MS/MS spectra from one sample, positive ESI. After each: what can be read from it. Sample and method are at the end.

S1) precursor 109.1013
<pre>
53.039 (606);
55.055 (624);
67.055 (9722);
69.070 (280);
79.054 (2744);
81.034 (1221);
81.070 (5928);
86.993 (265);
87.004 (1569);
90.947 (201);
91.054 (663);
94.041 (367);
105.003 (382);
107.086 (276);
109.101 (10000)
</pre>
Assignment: Ion formula C8H13+; adduct and structure open. Confidence 1.00. Retention time: 148 s.
Peaks:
53.039: C4H5+
55.055: C4H7+
67.055: C5H7+
79.054: C6H7+
81.070: C6H9+
109.101: C8H13+ precursor

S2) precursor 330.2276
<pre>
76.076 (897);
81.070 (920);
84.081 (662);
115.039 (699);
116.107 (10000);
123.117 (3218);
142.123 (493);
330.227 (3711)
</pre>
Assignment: C17H32NO5+; most likely C17H31NO5 as [M+H]+. No structure assigned. Likely class: Fatty Acyls. Confidence 0.97. Retention time: 154 s.
Ranked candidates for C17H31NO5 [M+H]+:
COCCN1C(C)(C)CC(OC(=O)CCCC(=O)O)CC1(C)C (in silico), p=9%
COCCN1C(C)(C)CC(OC(=O)CCC(=O)OC)CC1(C)C (in silico), p=6%
something else, p=85%
Peaks:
76.076: C3H10NO+
81.070: C6H9+
84.081: C5H10N+
115.039: C5H7O3+
116.107: C6H14NO+
123.117: C9H15+
142.123: C8H16NO+
330.227: C17H32NO5+ precursor

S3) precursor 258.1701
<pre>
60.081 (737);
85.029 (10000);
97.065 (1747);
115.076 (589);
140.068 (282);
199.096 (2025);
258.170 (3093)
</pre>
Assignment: Level 3: CAR 6:1 | C13H23NO4 | [M+H]+. The chain is known only by its carbons and double bonds. Retention time: 152 s.
Peaks:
60.081: C3H10N+
85.029: C4H5O2+
97.065: C6H9O+
115.076: C6H11O2+
199.096: C10H15O4+
258.170: C13H24NO4+ precursor

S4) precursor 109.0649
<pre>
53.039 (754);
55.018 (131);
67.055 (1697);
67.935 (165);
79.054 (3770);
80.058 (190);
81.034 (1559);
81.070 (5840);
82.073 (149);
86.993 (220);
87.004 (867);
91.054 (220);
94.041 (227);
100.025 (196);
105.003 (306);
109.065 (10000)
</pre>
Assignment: Ion formula C7H9O+; adduct and structure open. Confidence 1.00. Retention time: 136 s.
Peaks:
53.039: C4H5+
67.055: C5H7+
79.054: C6H7+
81.034: C5H5O+
81.070: C6H9+
109.065: C7H9O+ precursor

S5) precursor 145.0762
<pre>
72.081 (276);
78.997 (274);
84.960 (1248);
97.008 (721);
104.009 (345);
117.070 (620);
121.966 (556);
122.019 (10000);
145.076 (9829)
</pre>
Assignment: No confident match or formula. Retention time: 152 s.

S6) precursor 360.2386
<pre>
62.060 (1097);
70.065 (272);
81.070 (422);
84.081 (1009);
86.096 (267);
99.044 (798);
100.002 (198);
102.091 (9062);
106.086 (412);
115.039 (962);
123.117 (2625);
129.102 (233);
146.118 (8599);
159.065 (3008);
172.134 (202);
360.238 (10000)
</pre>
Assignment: C18H34NO6+; most likely C18H33NO6 as [M+H]+. No structure assigned. Confidence 0.99. Retention time: 147 s.
Ranked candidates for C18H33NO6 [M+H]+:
COC(=O)CCC(=O)OC1CC(C)(C)N(OCC(C)(C)O)C(C)(C)C1, p=4%
CC(C)(O)CON1C(C)(C)CC(OC(=O)CCCC(=O)O)CC1(C)C, p=3%
CC1(C)CC(O)CC(C)(C)N1CCOCCOC(=O)CCCC(=O)O (in silico), p=3%
something else, p=90%
Peaks:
62.060: C2H8NO+
81.070: C6H9+
84.081: C5H10N+
99.044: C5H7O2+
102.091: C5H12NO+
106.086: C4H12NO2+
115.039: C5H7O3+
123.117: C9H15+
146.118: C7H16NO2+
159.065: C7H11O4+
360.238: C18H34NO6+ precursor

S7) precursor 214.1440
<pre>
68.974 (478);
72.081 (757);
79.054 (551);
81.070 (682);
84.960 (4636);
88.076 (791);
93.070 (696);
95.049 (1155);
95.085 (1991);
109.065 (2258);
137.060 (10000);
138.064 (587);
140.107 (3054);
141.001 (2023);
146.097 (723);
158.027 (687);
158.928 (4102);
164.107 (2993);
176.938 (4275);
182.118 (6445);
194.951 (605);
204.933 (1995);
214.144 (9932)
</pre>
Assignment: Ion formula C11H20NO3+; adduct and structure open. Confidence 0.99. Retention time: 154 s.
Peaks:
72.081: C4H10N+
79.054: C6H7+
81.070: C6H9+
88.076: C4H10NO+
93.070: C7H9+
95.049: C6H7O+
95.085: C7H11+
109.065: C7H9O+
137.060: C8H9O2+
140.107: C8H14NO+
146.097: C10H12N+
164.107: C10H14NO+
182.118: C10H16NO2+
214.144: C11H20NO3+ precursor

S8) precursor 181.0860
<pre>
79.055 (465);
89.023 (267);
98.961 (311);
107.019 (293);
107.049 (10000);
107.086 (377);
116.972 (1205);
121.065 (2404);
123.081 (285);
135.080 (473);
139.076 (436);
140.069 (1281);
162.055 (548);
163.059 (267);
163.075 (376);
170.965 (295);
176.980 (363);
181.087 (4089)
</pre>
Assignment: C10H13O3+; most likely C10H12O3 as [M+H]+. No structure assigned. Confidence 0.98. Retention time: 155 s.
Ranked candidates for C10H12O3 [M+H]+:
Ethyl (R)-(-)-mandelate, CCOC(=O)C(O)c1ccccc1, p=11%
Methyl 3-(4-hydroxyphenyl)propionate, COC(=O)CCc1ccc(O)cc1, p=10%
Ethyl 4-hydroxyphenylacetate, CCOC(=O)Cc1ccc(O)cc1, p=4%
something else, p=75%
Peaks:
79.055: C6H7+
107.049: C7H7O+
121.065: C8H9O+
135.080: C9H11O+
139.076: C8H11O2+
181.087: C10H13O3+ precursor

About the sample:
Sample origin: Mus musculus
MS platform: Q Exactive
Preparation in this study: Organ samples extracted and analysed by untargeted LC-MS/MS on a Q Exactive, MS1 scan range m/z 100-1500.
Material: thymus
Sex: female
Study: ABX 3D Mouse Plates 22-28
Tags: 3DMouse
